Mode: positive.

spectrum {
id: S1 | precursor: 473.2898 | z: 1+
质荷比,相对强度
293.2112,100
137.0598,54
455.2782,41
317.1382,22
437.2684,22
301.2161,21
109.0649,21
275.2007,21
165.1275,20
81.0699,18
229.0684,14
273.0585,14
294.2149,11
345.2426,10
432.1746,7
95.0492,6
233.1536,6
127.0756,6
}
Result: Ion formula C28H41O6+; adduct and structure open. Estimated probability 0.94. Eluted at 450 s.
Peak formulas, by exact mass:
81.0699 C6H9+
95.0492 C6H7O+
109.0649 C7H9O+
127.0756 C7H11O2+
137.0598 C8H9O2+
165.1275 C11H17O+
233.1536 C15H21O2+
275.2007 C18H27O2+
293.2112 C18H29O3+
301.2161 C20H29O2+
317.1382 C18H21O5+
345.2426 C22H33O3+
437.2684 C28H37O4+ (2 H2O lost)
455.2782 C28H39O5+ (H2O lost)

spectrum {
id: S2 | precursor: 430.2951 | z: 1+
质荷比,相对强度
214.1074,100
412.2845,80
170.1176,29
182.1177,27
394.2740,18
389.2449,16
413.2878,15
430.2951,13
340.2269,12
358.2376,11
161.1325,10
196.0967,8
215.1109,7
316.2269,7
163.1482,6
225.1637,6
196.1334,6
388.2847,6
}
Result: C26H39NO4, [M+H]+, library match (level 2). SMILES CCC(C)c1c(O)c(C(=O)C2C3C(C)CC(C)CC3C=CC2C2(C)OC2C)c(O)n1C. Eluted at 450 s.
Peak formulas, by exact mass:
161.1325 C12H17+
163.1482 C12H19+
170.1176 C9H16NO2+ (*c1c(O)c(C(C)CC)n(C)c1O)
182.1177 C10H16NO2+
196.0967 C10H14NO3+ (*C(=O)c1c(O)c(C(C)CC)n(C)c1O)
196.1334 C11H18NO2+
214.1074 C10H16NO4+
225.1637 C17H21+
316.2269 C20H30NO2+
340.2269 C22H30NO2+ (C4H10O2 lost)
358.2376 C22H32NO3+ (*C1C=CC2CC(C)CC(C)C2C1C(=O)c1c(O)c(C(C)CC)n(C)c1O)
388.2847 C24H38NO3+ (C2H2O lost)
394.2740 C26H36NO2+ (2 H2O lost)
412.2845 C26H38NO3+ (H2O lost)
430.2951 C26H40NO4+ precursor

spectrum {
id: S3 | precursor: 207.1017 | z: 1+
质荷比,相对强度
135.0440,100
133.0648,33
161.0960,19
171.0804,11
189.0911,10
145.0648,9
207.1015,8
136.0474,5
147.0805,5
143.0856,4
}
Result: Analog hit: 8-hydroxy-3-[(2S)-2-hydroxypropyl]-6-methoxyisochromen-1-one | COc1cc(O)c2c(=O)oc(CC(C)O)cc2c1 | [M+H]+ | delta -43.9898 | -CO2. That gives C12H14O3 ([M+H]+). The scaffold is a hypothesis. Eluted at 450 s.
Peak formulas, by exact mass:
133.0648 C9H9O+ (C3H6O2 lost)
135.0440 C8H7O2+ (C4H8O lost)
143.0856 C11H11+ (CH2O2 + H2O lost)
145.0648 C10H9O+ (C2H6O2 lost)
147.0805 C10H11O+ (C2H4O2 lost)
161.0960 C11H13O+ (CH2O2 lost)
171.0804 C12H11O+ (2 H2O lost)
189.0911 C12H13O2+ (H2O lost)
207.1015 C12H15O3+ precursor

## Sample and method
Species: Alternaria
Acquired on: Q Exactive
Preparation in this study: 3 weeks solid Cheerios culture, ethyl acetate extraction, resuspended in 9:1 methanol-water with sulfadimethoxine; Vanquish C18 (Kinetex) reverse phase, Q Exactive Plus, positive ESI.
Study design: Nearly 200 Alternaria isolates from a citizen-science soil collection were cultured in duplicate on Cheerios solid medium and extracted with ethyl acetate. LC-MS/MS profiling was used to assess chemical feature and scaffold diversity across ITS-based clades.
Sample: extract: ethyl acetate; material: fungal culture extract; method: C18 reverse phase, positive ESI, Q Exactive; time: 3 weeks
Study: Chemical and Genetic Fungal Diversity
